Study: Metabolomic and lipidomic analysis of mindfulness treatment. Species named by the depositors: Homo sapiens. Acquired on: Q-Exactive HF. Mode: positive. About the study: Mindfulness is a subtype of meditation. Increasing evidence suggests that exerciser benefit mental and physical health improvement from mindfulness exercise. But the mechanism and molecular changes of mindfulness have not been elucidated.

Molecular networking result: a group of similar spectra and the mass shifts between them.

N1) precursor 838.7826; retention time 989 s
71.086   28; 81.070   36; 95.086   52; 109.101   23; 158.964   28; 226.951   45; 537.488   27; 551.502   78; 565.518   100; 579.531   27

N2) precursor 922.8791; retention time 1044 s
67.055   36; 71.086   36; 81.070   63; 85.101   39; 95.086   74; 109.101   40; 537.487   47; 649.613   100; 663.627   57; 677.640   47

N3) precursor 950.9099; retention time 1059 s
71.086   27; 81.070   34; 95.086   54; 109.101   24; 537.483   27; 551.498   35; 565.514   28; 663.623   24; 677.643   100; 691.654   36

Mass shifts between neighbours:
N3 = N2 +C2H4 (28.031)
N3 = N1 +C8H16 (112.127)

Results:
N3: C60H120NO6+; most likely C60H116O6 as [M+NH4]+. No structure assigned. Class: Glycerolipids.
N2: Lipid: TG 55:0 (C58H112O6, [M+NH4]+). Only the total of carbons and double bonds is known.
N1: [M+NH4]+ of TG 49:0, C52H100O6 (rule-based lipid annotation).
